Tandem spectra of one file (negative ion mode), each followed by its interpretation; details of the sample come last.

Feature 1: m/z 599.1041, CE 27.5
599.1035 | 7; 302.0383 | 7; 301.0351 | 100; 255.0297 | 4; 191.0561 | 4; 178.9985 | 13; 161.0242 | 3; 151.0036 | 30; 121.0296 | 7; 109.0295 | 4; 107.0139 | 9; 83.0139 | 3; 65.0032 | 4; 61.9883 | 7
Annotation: C28H24O15, seen as [M-H]-. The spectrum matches 2''-O-Galloylquercitrin, c1c(O)cc(O)c2c(=O)c(OC3OC(C)C(O)C(O)C3OC(=O)c3cc(O)c(O)c(O)c3)c(-c3ccc(O)c(O)c3)oc12 (MSI level 2). The isomer 3''-Galloylquercitrin (CC1OC(Oc2c(-c3ccc(O)c(O)c3)oc3cc(O)cc(O)c3c2=O)C(O)C(OC(=O)c2cc(O)c(O)c(O)c2)C1O) fits about as well. Class: Phenylpropanoids and polyketides / Flavonoids.
Peak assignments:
- 65.0032 C4HO-
- 83.0139 C4H3O2-
- 109.0295 C6H5O2-
- 121.0296 C7H5O2-
- 301.0351 C15H9O7-
- 599.1035 C28H23O15- precursor

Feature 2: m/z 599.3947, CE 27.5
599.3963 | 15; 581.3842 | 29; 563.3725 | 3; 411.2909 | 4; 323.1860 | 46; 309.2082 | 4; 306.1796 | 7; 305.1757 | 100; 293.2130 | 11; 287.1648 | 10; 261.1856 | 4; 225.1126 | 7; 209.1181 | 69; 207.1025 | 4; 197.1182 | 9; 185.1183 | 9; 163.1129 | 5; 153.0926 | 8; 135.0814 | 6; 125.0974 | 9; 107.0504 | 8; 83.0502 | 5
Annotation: Best ion formula, uncertain: C36H55O7-.
Peak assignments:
- 83.0502 C5H7O-
- 107.0504 C7H7O-
- 125.0974 C8H13O-
- 135.0814 C9H11O-
- 153.0926 C9H13O2-
- 163.1129 C11H15O-
- 185.1183 C10H17O3-
- 197.1182 C11H17O3-
- 209.1181 C12H17O3-
- 261.1856 C17H25O2-
- 287.1648 C18H23O3-
- 293.2130 C18H29O3-
- 305.1757 C18H25O4-
- 309.2082 C18H29O4-
- 323.1860 C18H27O5-
- 581.3842 C36H53O6- (H2O lost)
- 599.3963 C36H55O7- precursor

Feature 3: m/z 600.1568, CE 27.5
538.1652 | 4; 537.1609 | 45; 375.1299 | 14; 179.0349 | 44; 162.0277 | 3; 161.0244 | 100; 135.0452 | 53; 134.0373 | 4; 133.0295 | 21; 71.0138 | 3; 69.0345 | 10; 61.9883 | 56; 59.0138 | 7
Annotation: Formula only (level 4): ion C25H30NO16-; adduct uncertain.
Peak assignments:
- 59.0138 C2H3O2-
- 69.0345 C4H5O-
- 133.0295 C8H5O2-
- 135.0452 C8H7O2-
- 161.0244 C9H5O3-
- 179.0349 C9H7O4-
- 375.1299 C16H23O10-

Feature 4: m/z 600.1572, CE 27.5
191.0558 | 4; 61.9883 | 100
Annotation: Formula only (level 4): ion C25H30NO16-; adduct uncertain.

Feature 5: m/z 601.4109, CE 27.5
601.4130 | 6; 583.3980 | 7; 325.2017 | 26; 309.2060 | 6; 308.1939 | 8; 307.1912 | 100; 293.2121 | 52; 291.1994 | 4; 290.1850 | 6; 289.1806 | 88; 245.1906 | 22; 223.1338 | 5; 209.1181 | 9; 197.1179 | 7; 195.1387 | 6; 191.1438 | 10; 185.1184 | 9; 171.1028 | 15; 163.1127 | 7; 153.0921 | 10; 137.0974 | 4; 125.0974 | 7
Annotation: Composition C36H57O7-; not identified further.
Peak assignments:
- 125.0974 C8H13O-
- 137.0974 C9H13O-
- 153.0921 C9H13O2-
- 163.1127 C11H15O-
- 171.1028 C9H15O3-
- 185.1184 C10H17O3-
- 191.1438 C13H19O-
- 195.1387 C12H19O2-
- 197.1179 C11H17O3-
- 209.1181 C12H17O3-
- 223.1338 C13H19O3-
- 245.1906 C17H25O-
- 289.1806 C18H25O3-
- 293.2121 C18H29O3-
- 307.1912 C18H27O4-
- 325.2017 C18H29O5-
- 601.4130 C36H57O7- precursor

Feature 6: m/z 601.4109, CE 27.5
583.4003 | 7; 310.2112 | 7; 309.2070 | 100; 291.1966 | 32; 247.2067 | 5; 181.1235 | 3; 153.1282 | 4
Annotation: Composition C36H57O7-; not identified further.
Peak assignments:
- 247.2067 C17H27O-
- 291.1966 C18H27O3-
- 309.2070 C18H29O4-
- 583.4003 C36H55O6- (H2O lost)

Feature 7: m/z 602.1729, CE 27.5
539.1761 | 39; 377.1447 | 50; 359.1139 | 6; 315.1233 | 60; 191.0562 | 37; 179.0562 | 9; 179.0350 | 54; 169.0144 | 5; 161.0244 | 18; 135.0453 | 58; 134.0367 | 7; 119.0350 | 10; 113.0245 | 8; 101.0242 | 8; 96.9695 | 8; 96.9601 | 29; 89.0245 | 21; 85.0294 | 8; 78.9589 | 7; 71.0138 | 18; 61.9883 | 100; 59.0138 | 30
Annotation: Best ion formula, uncertain: C25H32NO16-.
Peak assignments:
- 59.0138 C2H3O2-
- 71.0138 C3H3O2-
- 85.0294 C4H5O2-
- 89.0245 C3H5O3-
- 101.0242 C4H5O3-
- 113.0245 C5H5O3-
- 119.0350 C4H7O4-
- 135.0453 C8H7O2-
- 161.0244 C9H5O3-
- 169.0144 C7H5O5-
- 179.0350 C9H7O4-
- 179.0562 C6H11O6-
- 191.0562 C7H11O6-
- 315.1233 C18H19O5-
- 359.1139 C19H19O7-
- 377.1447 C16H25O10-

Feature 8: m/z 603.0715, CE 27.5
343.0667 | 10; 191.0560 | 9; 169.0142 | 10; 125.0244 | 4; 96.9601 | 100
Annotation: Unknown.

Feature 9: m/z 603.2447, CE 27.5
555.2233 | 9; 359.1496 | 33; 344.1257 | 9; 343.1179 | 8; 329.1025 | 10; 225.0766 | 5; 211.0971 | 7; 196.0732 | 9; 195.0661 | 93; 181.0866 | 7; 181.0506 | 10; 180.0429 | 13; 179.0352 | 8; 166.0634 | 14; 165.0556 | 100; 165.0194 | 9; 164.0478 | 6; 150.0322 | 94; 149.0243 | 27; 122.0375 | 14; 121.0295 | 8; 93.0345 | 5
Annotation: Likely formula C31H40O12 ([M-H]-, ion C31H39O12-). Class: Dibenzylbutane lignans.
Peak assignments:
- 93.0345 C6H5O-
- 121.0295 C7H5O2-
- 122.0375 C7H6O2-•
- 149.0243 C8H5O3-
- 150.0322 C8H6O3-•
- 165.0194 C8H5O4-
- 165.0556 C9H9O3-
- 166.0634 C9H10O3-•
- 179.0352 C9H7O4-
- 180.0429 C9H8O4-•
- 181.0506 C9H9O4-
- 181.0866 C10H13O3-
- 195.0661 C10H11O4-
- 211.0971 C11H15O4-
- 225.0766 C11H13O5-
- 329.1025 C18H17O6-
- 359.1496 C20H23O6-
- 555.2233 C30H35O10- (CH4O2 lost)
Structure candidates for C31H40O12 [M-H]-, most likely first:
- COc1cc(C(O)C(CO)Oc2ccc(C(O)C(CO)Oc3c(OC)cc(CCCO)cc3OC)cc2OC)ccc1O: 0.18
- COc1cc(C(O)C(CO)Oc2c(OC)cc(C(O)C(CO)Oc3ccc(CCCO)cc3OC)cc2OC)ccc1O (in silico): 0.11
- other: 0.71

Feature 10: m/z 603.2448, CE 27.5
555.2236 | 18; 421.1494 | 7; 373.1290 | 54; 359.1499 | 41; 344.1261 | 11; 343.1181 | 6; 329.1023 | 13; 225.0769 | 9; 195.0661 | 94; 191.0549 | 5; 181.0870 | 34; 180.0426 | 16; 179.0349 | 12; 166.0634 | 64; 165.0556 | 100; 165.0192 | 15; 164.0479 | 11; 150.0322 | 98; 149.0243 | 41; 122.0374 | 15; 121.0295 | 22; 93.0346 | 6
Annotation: Likely formula C31H40O12 ([M-H]-, ion C31H39O12-). Class: Dibenzylbutane lignans.
Peak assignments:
- 93.0346 C6H5O-
- 121.0295 C7H5O2-
- 122.0374 C7H6O2-•
- 149.0243 C8H5O3-
- 150.0322 C8H6O3-•
- 164.0479 C9H8O3-•
- 165.0192 C8H5O4-
- 165.0556 C9H9O3-
- 166.0634 C9H10O3-•
- 179.0349 C9H7O4-
- 180.0426 C9H8O4-•
- 181.0870 C10H13O3-
- 195.0661 C10H11O4-
- 225.0769 C11H13O5-
- 343.1181 C19H19O6-
- 344.1261 C19H20O6-•
- 359.1499 C20H23O6-
- 373.1290 C20H21O7-
- 555.2236 C30H35O10- (CH4O2 lost)
Structure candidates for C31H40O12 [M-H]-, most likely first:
- COc1cc(C(O)C(CO)Oc2ccc(C(O)C(CO)Oc3c(OC)cc(CCCO)cc3OC)cc2OC)ccc1O: 0.18
- COc1cc(C(O)C(CO)Oc2c(OC)cc(C(O)C(CO)Oc3ccc(CCCO)cc3OC)cc2OC)ccc1O (in silico): 0.11
- other: 0.71

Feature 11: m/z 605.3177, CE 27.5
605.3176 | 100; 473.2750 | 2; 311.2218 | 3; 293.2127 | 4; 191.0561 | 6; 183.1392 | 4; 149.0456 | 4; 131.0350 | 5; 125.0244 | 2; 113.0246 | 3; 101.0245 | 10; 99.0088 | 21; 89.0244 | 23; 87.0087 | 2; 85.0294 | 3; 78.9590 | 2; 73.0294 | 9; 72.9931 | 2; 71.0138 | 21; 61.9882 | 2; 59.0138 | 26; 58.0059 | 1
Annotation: Best ion formula, uncertain: C29H49O13-.
Peak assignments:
- 59.0138 C2H3O2-
- 71.0138 C3H3O2-
- 72.9931 C2HO3-
- 73.0294 C3H5O2-
- 85.0294 C4H5O2-
- 87.0087 C3H3O3-
- 89.0244 C3H5O3-
- 99.0088 C4H3O3-
- 101.0245 C4H5O3-
- 113.0246 C5H5O3-
- 125.0244 C6H5O3-
- 131.0350 C5H7O4-
- 149.0456 C5H9O5-
- 183.1392 C11H19O2-
- 191.0561 C7H11O6-
- 293.2127 C18H29O3-
- 473.2750 C24H41O9- (C5H8O4 lost)
- 605.3176 C29H49O13- precursor

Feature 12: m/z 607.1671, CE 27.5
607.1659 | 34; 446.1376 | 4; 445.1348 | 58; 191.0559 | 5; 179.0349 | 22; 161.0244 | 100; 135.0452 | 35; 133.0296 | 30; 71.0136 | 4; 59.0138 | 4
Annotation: Composition C28H31O15-; not identified further.
Peak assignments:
- 59.0138 C2H3O2-
- 133.0296 C8H5O2-
- 135.0452 C8H7O2-
- 161.0244 C9H5O3-
- 179.0349 C9H7O4-
- 191.0559 C7H11O6-
- 445.1348 C19H25O12- (C9H6O3 lost)
- 607.1659 C28H31O15- precursor

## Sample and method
Study organism: Nyssa sinensis
Acquired on: Q Exactive
Project: Reference metabolome of Nyssa sinensis, several tissues, redundant spectra removed
